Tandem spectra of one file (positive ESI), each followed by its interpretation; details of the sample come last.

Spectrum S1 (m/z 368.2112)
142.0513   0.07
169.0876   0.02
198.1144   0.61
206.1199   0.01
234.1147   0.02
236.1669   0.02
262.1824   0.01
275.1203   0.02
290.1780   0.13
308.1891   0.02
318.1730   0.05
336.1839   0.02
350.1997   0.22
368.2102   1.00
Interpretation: Ion C19H30NO6+, likely [M+H]+ of C19H29NO6; structure open. Observed at 0.4 min.
Assigned peaks: 142.0513 C6H8NO3+ | 198.1144 C10H16NO3+ | 290.1780 C17H24NO3+ loss of C2H6O3 | 318.1730 C18H24NO4+ loss of CH6O2 | 350.1997 C19H28NO5+ loss of H2O | 368.2102 precursor

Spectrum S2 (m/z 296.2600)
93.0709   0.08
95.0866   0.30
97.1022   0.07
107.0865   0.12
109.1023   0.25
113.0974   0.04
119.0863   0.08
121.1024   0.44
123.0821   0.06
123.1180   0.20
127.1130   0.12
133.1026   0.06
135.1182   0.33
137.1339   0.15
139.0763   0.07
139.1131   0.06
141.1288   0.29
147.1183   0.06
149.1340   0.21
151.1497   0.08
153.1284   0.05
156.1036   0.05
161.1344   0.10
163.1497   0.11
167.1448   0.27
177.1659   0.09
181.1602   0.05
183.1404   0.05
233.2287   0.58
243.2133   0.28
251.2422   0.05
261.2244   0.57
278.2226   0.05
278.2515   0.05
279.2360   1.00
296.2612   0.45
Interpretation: The ion is C18H34NO2+. Observed at 0.6 min.
Assigned peaks: 93.0709 C7H9+ | 95.0866 C7H11+ | 97.1022 C7H13+ | 107.0865 C8H11+ | 109.1023 C8H13+ | 113.0974 C7H13O+ | 119.0863 C9H11+ | 121.1024 C9H13+ | 123.0821 C8H11O+ | 123.1180 C9H15+ | 127.1130 C8H15O+ | 133.1026 C10H13+ | 135.1182 C10H15+ | 137.1339 C10H17+ | 139.0763 C8H11O2+ | 139.1131 C9H15O+ | 141.1288 C9H17O+ | 147.1183 C11H15+ | 149.1340 C11H17+ | 151.1497 C11H19+ | 153.1284 C10H17O+ | 156.1036 C8H14NO2+ | 161.1344 C12H17+ | 163.1497 C12H19+ | 167.1448 C11H19O+ | 177.1659 C13H21+ | 181.1602 C12H21O+ | 183.1404 C11H19O2+ | 233.2287 C17H29+ loss of CH5NO2 | 243.2133 C18H27+ loss of 2 H2O + NH3 | 251.2422 C17H31O+ loss of CH3NO | 261.2244 C18H29O+ loss of H2O + NH3 | 278.2515 C18H32NO+ loss of H2O | 279.2360 C18H31O2+ loss of NH3 | 296.2612 precursor

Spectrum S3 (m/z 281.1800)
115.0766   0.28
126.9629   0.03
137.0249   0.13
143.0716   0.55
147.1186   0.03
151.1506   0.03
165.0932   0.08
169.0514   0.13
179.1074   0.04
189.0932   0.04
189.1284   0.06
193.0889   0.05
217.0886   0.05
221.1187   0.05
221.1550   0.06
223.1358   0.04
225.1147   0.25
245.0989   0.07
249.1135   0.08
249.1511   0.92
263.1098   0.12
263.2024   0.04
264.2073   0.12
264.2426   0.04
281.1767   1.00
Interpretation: The ion is C16H25O4+. Observed at 0.9 min.
Assigned peaks: 115.0766 C6H11O2+ | 137.0249 C7H5O3+ | 143.0716 C7H11O3+ | 165.0932 C10H13O2+ | 169.0514 C8H9O4+ | 179.1074 C11H15O2+ | 189.1284 C13H17O+ loss of C3H8O3 | 193.0889 C11H13O3+ loss of C5H12O | 221.1187 C13H17O3+ loss of C3H8O | 221.1550 C14H21O2+ loss of C2H4O2 | 223.1358 C13H19O3+ loss of C3H6O | 225.1147 C12H17O4+ loss of C4H8 | 249.1511 C15H21O3+ loss of CH4O | 281.1767 precursor

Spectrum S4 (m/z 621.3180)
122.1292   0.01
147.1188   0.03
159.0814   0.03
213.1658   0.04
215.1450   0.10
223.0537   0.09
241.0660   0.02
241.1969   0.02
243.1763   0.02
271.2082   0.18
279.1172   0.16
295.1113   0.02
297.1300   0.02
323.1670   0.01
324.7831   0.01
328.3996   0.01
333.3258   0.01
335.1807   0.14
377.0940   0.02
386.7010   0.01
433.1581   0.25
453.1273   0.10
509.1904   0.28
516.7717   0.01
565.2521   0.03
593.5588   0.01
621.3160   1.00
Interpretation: Ion C33H51O7P2+, likely [M+H]+ of C33H50O7P2; structure open. Class: Benzene and substituted derivatives. Observed at 1.7 min.
Assigned peaks: 147.1188 C11H15+ | 159.0814 C11H11O+ | 213.1658 C16H21+ | 215.1450 C15H19O+ | 241.1969 C18H25+ | 243.1763 C17H23O+ | 271.2082 C19H27O+ | 377.0940 C15H23O7P2+ | 433.1581 C19H31O7P2+ | 453.1273 C21H27O7P2+ | 509.1904 C25H35O7P2+ | 565.2521 C29H43O7P2+ loss of C4H8 | 621.3160 precursor
Chance of each structure for C33H50O7P2 [M+H]+: CC(C)(C)c1ccc(OP2OCC3(CO2)COP(=O)(Oc2ccc(C(C)(C)C)cc2C(C)(C)C)OC3)c(C(C)(C)C)c1 0.30 | CC(C)(C)c1ccc(OP2(=O)OCC3(CO2)COP(=O)(c2ccc(C(C)(C)C)cc2C(C)(C)C)OC3)c(C(C)(C)C)c1 (in silico) 0.04 | something else 0.66

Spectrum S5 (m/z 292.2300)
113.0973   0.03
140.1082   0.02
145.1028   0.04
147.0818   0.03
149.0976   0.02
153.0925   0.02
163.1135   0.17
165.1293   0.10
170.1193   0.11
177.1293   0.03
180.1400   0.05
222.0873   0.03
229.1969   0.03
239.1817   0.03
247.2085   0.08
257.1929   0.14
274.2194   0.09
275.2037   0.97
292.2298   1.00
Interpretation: The ion is C18H30NO2+. Observed at 1.9 min.
Assigned peaks: 145.1028 C11H13+ | 163.1135 C11H15O+ | 165.1293 C11H17O+ | 170.1193 C9H16NO2+ | 180.1400 C11H18NO+ | 247.2085 C17H27O+ loss of CH3NO | 257.1929 C18H25O+ loss of H2O + NH3 | 274.2194 C18H28NO+ loss of H2O | 275.2037 C18H27O2+ loss of NH3 | 292.2298 precursor

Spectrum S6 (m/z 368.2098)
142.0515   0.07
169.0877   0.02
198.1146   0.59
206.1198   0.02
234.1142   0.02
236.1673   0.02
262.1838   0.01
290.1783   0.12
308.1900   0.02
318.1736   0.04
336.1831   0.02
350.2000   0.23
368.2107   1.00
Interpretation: Ion C19H30NO6+, likely [M+H]+ of C19H29NO6; structure open. Observed at 2.4 min.
Assigned peaks: 142.0515 C6H8NO3+ | 198.1146 C10H16NO3+ | 290.1783 C17H24NO3+ loss of C2H6O3 | 318.1736 C18H24NO4+ loss of CH6O2 | 350.2000 C19H28NO5+ loss of H2O | 368.2107 precursor

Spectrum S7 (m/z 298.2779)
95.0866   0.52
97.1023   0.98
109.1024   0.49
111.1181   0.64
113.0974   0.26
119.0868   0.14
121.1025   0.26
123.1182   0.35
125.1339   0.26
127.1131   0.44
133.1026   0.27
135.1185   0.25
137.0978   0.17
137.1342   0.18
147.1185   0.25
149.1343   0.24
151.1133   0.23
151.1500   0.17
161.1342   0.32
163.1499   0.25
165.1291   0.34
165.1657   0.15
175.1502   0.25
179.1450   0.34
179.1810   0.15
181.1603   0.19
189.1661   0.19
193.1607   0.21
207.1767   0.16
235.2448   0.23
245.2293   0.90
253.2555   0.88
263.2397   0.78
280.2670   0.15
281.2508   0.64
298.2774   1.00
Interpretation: The ion is C18H36NO2+. Observed at 2.6 min.
Assigned peaks: 95.0866 C7H11+ | 97.1023 C7H13+ | 109.1024 C8H13+ | 111.1181 C8H15+ | 113.0974 C7H13O+ | 119.0868 C9H11+ | 121.1025 C9H13+ | 123.1182 C9H15+ | 125.1339 C9H17+ | 127.1131 C8H15O+ | 133.1026 C10H13+ | 135.1185 C10H15+ | 137.0978 C9H13O+ | 137.1342 C10H17+ | 147.1185 C11H15+ | 149.1343 C11H17+ | 151.1133 C10H15O+ | 151.1500 C11H19+ | 161.1342 C12H17+ | 163.1499 C12H19+ | 165.1657 C12H21+ | 179.1810 C13H23+ | 181.1603 C12H21O+ | 235.2448 C17H31+ loss of CH5NO2 | 245.2293 C18H29+ loss of 2 H2O + NH3 | 253.2555 C17H33O+ loss of CH3NO | 263.2397 C18H31O+ loss of H2O + NH3 | 280.2670 C18H34NO+ loss of H2O | 281.2508 C18H33O2+ loss of NH3 | 298.2774 precursor
Chance of each structure for C18H35NO2 [M+H]+: 10-oxooctadecanamide, CCCCCCCCC(=O)CCCCCCCCC(N)=O 0.25 | 8-(3-octyloxiran-2-yl)octanamide, CCCCCCCCC1OC1CCCCCCCC(N)=O 0.08 | something else 0.67

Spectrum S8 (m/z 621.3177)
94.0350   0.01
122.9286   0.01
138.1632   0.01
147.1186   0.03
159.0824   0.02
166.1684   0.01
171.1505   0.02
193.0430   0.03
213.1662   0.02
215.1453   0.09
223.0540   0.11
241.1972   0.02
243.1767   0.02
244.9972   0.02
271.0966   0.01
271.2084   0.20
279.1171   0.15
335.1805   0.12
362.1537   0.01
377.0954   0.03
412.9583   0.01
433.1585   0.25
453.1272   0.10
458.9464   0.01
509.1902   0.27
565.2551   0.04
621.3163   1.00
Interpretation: Ion C33H51O7P2+, likely [M+H]+ of C33H50O7P2; structure open. Class: Benzene and substituted derivatives. Observed at 2.8 min.
Assigned peaks: 147.1186 C11H15+ | 159.0824 C11H11O+ | 213.1662 C16H21+ | 215.1453 C15H19O+ | 241.1972 C18H25+ | 243.1767 C17H23O+ | 244.9972 C5H11O7P2+ | 271.2084 C19H27O+ | 377.0954 C15H23O7P2+ | 433.1585 C19H31O7P2+ | 453.1272 C21H27O7P2+ | 509.1902 C25H35O7P2+ | 565.2551 C29H43O7P2+ loss of C4H8 | 621.3163 precursor
Chance of each structure for C33H50O7P2 [M+H]+: CC(C)(C)c1ccc(OP2OCC3(CO2)COP(=O)(Oc2ccc(C(C)(C)C)cc2C(C)(C)C)OC3)c(C(C)(C)C)c1 0.30 | CC(C)(C)c1ccc(OP2(=O)OCC3(CO2)COP(=O)(c2ccc(C(C)(C)C)cc2C(C)(C)C)OC3)c(C(C)(C)C)c1 (in silico) 0.04 | something else 0.66

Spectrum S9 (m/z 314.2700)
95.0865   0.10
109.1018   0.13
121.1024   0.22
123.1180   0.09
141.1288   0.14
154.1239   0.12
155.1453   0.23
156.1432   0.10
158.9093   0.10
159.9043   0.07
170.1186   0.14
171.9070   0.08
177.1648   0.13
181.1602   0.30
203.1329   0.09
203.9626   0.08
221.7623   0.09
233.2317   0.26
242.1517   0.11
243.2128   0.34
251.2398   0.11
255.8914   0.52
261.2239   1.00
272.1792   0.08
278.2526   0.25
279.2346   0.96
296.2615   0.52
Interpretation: The ion is C18H36NO3+. Observed at 2.9 min.
Assigned peaks: 95.0865 C7H11+ | 109.1018 C8H13+ | 121.1024 C9H13+ | 123.1180 C9H15+ | 141.1288 C9H17O+ | 154.1239 C9H16NO+ | 155.1453 C10H19O+ | 170.1186 C9H16NO2+ | 181.1602 C12H21O+ | 233.2317 C17H29+ loss of CH7NO3 | 243.2128 C18H27+ loss of H9NO3 | 251.2398 C17H31O+ loss of CH5NO2 | 261.2239 C18H29O+ loss of 2 H2O + NH3 | 278.2526 C18H32NO+ loss of 2 H2O | 279.2346 C18H31O2+ loss of H2O + NH3 | 296.2615 C18H34NO2+ loss of H2O

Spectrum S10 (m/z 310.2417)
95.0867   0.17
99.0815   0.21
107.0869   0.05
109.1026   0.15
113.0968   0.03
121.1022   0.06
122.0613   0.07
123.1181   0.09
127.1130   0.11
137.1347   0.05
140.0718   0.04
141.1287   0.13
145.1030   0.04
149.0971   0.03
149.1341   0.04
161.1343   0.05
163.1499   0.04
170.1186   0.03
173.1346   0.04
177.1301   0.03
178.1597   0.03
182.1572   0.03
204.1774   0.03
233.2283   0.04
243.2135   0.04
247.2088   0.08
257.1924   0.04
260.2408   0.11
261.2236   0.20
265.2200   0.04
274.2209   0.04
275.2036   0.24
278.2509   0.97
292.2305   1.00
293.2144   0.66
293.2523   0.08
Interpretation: The ion is C18H32NO3+. Observed at 3.4 min.
Assigned peaks: 95.0867 C7H11+ | 99.0815 C6H11O+ | 107.0869 C8H11+ | 109.1026 C8H13+ | 121.1022 C9H13+ | 122.0613 C7H8NO+ | 123.1181 C9H15+ | 127.1130 C8H15O+ | 137.1347 C10H17+ | 140.0718 C7H10NO2+ | 141.1287 C9H17O+ | 149.1341 C11H17+ | 161.1343 C12H17+ | 163.1499 C12H19+ | 233.2283 C17H29+ loss of CH3NO3 | 247.2088 C17H27O+ loss of CH5NO2 | 275.2036 C18H27O2+ loss of H2O + NH3 | 292.2305 C18H30NO2+ loss of H2O | 293.2144 C18H29O3+ loss of NH3

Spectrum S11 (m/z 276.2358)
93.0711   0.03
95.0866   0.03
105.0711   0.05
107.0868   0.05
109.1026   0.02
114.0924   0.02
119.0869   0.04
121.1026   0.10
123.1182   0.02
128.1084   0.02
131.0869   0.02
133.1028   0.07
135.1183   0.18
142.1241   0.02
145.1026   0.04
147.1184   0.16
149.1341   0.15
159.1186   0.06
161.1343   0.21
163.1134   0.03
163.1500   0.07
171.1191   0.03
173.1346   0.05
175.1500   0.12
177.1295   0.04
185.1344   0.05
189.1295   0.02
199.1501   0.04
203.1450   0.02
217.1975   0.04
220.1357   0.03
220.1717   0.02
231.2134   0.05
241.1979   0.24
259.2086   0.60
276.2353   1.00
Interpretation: The ion is C18H30NO+. Observed at 3.7 min.
Assigned peaks: 93.0711 C7H9+ | 95.0866 C7H11+ | 105.0711 C8H9+ | 107.0868 C8H11+ | 119.0869 C9H11+ | 121.1026 C9H13+ | 133.1028 C10H13+ | 135.1183 C10H15+ | 145.1026 C11H13+ | 147.1184 C11H15+ | 149.1341 C11H17+ | 159.1186 C12H15+ | 161.1343 C12H17+ | 163.1134 C11H15O+ | 163.1500 C12H19+ | 173.1346 C13H17+ | 175.1500 C13H19+ | 177.1295 C12H17O+ loss of C6H13N | 199.1501 C15H19+ loss of C3H11NO | 217.1975 C16H25+ loss of C2H5NO | 231.2134 C17H27+ loss of CH3NO | 241.1979 C18H25+ loss of H2O + NH3 | 259.2086 C18H27O+ loss of NH3 | 276.2353 precursor

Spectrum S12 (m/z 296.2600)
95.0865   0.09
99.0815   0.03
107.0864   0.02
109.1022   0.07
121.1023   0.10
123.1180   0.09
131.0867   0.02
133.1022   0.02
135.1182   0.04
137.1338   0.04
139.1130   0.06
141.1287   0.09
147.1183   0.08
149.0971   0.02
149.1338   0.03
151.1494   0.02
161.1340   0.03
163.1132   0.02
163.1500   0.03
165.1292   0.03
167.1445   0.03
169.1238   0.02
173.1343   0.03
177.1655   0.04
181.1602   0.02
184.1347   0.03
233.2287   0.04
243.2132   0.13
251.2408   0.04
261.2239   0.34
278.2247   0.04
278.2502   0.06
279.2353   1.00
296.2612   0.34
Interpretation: The ion is C18H34NO2+. Observed at 4.7 min.
Assigned peaks: 95.0865 C7H11+ | 109.1022 C8H13+ | 121.1023 C9H13+ | 123.1180 C9H15+ | 135.1182 C10H15+ | 137.1338 C10H17+ | 139.1130 C9H15O+ | 141.1287 C9H17O+ | 147.1183 C11H15+ | 233.2287 C17H29+ loss of CH5NO2 | 243.2132 C18H27+ loss of 2 H2O + NH3 | 251.2408 C17H31O+ loss of CH3NO | 261.2239 C18H29O+ loss of H2O + NH3 | 278.2502 C18H32NO+ loss of H2O | 279.2353 C18H31O2+ loss of NH3 | 296.2612 precursor

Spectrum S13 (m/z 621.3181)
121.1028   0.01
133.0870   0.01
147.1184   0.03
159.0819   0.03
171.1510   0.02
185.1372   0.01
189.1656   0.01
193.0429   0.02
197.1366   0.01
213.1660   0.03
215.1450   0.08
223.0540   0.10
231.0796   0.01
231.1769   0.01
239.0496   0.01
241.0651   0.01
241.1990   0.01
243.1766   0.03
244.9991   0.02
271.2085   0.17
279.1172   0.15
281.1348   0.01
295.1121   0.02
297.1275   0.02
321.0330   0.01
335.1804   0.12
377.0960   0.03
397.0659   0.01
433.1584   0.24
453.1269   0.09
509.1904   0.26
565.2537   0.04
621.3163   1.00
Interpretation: Ion C33H51O7P2+, likely [M+H]+ of C33H50O7P2; structure open. Class: Benzene and substituted derivatives. Observed at 4.8 min.
Assigned peaks: 147.1184 C11H15+ | 159.0819 C11H11O+ | 189.1656 C14H21+ | 213.1660 C16H21+ | 215.1450 C15H19O+ | 231.0796 C10H16O4P+ | 241.1990 C18H25+ | 243.1766 C17H23O+ | 244.9991 C5H11O7P2+ | 271.2085 C19H27O+ | 377.0960 C15H23O7P2+ | 397.0659 C17H19O7P2+ | 433.1584 C19H31O7P2+ | 453.1269 C21H27O7P2+ | 509.1904 C25H35O7P2+ | 565.2537 C29H43O7P2+ loss of C4H8 | 621.3163 precursor
Chance of each structure for C33H50O7P2 [M+H]+: CC(C)(C)c1ccc(OP2OCC3(CO2)COP(=O)(Oc2ccc(C(C)(C)C)cc2C(C)(C)C)OC3)c(C(C)(C)C)c1 0.30 | CC(C)(C)c1ccc(OP2(=O)OCC3(CO2)COP(=O)(c2ccc(C(C)(C)C)cc2C(C)(C)C)OC3)c(C(C)(C)C)c1 (in silico) 0.04 | something else 0.66

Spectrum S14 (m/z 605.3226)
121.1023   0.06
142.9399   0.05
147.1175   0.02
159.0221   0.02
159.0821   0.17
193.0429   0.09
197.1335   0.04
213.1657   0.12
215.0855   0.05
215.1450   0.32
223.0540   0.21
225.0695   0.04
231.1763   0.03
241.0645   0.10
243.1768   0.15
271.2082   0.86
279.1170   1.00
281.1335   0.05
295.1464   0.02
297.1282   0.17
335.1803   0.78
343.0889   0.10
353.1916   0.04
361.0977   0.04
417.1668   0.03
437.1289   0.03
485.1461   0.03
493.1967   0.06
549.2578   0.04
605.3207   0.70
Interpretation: Bis (2,4-di-tert-butylphenyl) pentaerythritol diphosphite, CC(C)(C)c1ccc(OP2OCC3(CO2)COP(Oc2ccc(C(C)(C)C)cc2C(C)(C)C)OC3)c(C(C)(C)C)c1 or a close isomer (C33H50O6P2, [M+H]+). Class: Benzene and substituted derivatives. Observed at 5.2 min.
Assigned peaks: 121.1023 C9H13+ | 159.0821 C11H11O+ | 213.1657 C16H21+ | 215.1450 C15H19O+ | 225.0695 C11H14O3P+ | 243.1768 C17H23O+ | 271.2082 C19H27O+ | 343.0889 C15H21O5P2+ | 361.0977 C15H23O6P2+ | 493.1967 C25H35O6P2+ | 549.2578 C29H43O6P2+ loss of C4H8 | 605.3207 precursor
Chance of each structure for C33H50O6P2 [M+H]+: Bis (2,4-di-tert-butylphenyl) pentaerythritol diphosphite, CC(C)(C)c1ccc(OP2OCC3(CO2)COP(Oc2ccc(C(C)(C)C)cc2C(C)(C)C)OC3)c(C(C)(C)C)c1 0.38 | something else 0.62

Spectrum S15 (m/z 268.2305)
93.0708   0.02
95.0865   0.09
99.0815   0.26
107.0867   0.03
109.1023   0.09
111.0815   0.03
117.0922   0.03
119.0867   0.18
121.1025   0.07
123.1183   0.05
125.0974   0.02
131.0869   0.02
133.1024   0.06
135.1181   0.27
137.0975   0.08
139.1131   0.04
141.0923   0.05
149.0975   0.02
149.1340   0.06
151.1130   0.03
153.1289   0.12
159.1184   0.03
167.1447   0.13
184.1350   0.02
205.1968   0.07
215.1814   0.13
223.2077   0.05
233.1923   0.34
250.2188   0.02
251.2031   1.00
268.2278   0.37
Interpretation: The ion is C16H30NO2+. Observed at 5.3 min.
Assigned peaks: 95.0865 C7H11+ | 99.0815 C6H11O+ | 109.1023 C8H13+ | 119.0867 C9H11+ | 121.1025 C9H13+ | 123.1183 C9H15+ | 133.1024 C10H13+ | 135.1181 C10H15+ | 137.0975 C9H13O+ | 141.0923 C8H13O2+ | 149.1340 C11H17+ | 153.1289 C10H17O+ | 167.1447 C11H19O+ | 205.1968 C15H25+ loss of CH5NO2 | 215.1814 C16H23+ loss of 2 H2O + NH3 | 223.2077 C15H27O+ loss of CH3NO | 233.1923 C16H25O+ loss of H2O + NH3 | 251.2031 C16H27O2+ loss of NH3 | 268.2278 precursor

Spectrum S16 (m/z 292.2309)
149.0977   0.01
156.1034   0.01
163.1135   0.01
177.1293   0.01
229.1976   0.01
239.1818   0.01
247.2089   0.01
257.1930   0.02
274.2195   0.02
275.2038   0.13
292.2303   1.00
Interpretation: The ion is C18H30NO2+. Observed at 5.5 min.
Assigned peaks: 149.0977 C10H13O+ | 163.1135 C11H15O+ | 177.1293 C12H17O+ | 229.1976 C17H25+ loss of CH5NO2 | 239.1818 C18H23+ loss of 2 H2O + NH3 | 247.2089 C17H27O+ loss of CH3NO | 257.1930 C18H25O+ loss of H2O + NH3 | 274.2195 C18H28NO+ loss of H2O | 275.2038 C18H27O2+ loss of NH3 | 292.2303 precursor

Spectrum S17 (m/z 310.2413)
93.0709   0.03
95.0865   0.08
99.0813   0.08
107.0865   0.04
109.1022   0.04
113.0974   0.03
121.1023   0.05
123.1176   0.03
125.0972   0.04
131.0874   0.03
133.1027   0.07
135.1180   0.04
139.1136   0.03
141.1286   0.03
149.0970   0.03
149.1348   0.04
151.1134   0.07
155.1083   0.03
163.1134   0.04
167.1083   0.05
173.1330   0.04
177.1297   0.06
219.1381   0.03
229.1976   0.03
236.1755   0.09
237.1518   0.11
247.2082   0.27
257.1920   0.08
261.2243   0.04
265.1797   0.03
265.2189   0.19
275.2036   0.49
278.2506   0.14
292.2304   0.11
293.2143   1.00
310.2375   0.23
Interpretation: The ion is C18H32NO3+. Observed at 5.8 min.
Assigned peaks: 95.0865 C7H11+ | 99.0813 C6H11O+ | 109.1022 C8H13+ | 121.1023 C9H13+ | 133.1027 C10H13+ | 135.1180 C10H15+ | 149.1348 C11H17+ | 151.1134 C10H15O+ | 163.1134 C11H15O+ | 167.1083 C10H15O2+ | 177.1297 C12H17O+ | 237.1518 C14H21O3+ loss of C4H11N | 247.2082 C17H27O+ loss of CH5NO2 | 257.1920 C18H25O+ loss of 2 H2O + NH3 | 265.2189 C17H29O2+ loss of CH3NO | 275.2036 C18H27O2+ loss of H2O + NH3 | 292.2304 C18H30NO2+ loss of H2O | 293.2143 C18H29O3+ loss of NH3 | 310.2375 precursor

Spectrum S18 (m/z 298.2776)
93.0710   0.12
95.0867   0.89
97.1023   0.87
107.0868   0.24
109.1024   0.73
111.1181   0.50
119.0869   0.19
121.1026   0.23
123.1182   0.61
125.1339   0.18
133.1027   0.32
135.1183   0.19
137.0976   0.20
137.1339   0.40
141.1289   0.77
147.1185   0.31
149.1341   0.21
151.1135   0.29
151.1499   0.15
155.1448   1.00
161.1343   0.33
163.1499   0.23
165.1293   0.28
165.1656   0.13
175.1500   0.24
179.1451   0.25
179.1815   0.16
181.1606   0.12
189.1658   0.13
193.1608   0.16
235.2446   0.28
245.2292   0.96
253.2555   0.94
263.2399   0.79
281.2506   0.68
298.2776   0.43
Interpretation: The ion is C18H36NO2+. Observed at 6.1 min.
Assigned peaks: 93.0710 C7H9+ | 95.0867 C7H11+ | 97.1023 C7H13+ | 107.0868 C8H11+ | 109.1024 C8H13+ | 111.1181 C8H15+ | 119.0869 C9H11+ | 121.1026 C9H13+ | 123.1182 C9H15+ | 125.1339 C9H17+ | 133.1027 C10H13+ | 135.1183 C10H15+ | 137.0976 C9H13O+ | 137.1339 C10H17+ | 141.1289 C9H17O+ | 147.1185 C11H15+ | 149.1341 C11H17+ | 151.1135 C10H15O+ | 151.1499 C11H19+ | 155.1448 C10H19O+ | 161.1343 C12H17+ | 163.1499 C12H19+ | 165.1656 C12H21+ | 179.1815 C13H23+ | 181.1606 C12H21O+ | 235.2446 C17H31+ loss of CH5NO2 | 245.2292 C18H29+ loss of 2 H2O + NH3 | 253.2555 C17H33O+ loss of CH3NO | 263.2399 C18H31O+ loss of H2O + NH3 | 281.2506 C18H33O2+ loss of NH3 | 298.2776 precursor

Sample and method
Organism or sample type: Mus musculus
MS platform: LTQ Orbitrap Velos
Preparation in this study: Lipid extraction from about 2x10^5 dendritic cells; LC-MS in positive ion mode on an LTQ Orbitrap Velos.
Time: 4 h
Treatment: West Nile virus wild type (WNV-NY)
Material: dendritic cells
Method: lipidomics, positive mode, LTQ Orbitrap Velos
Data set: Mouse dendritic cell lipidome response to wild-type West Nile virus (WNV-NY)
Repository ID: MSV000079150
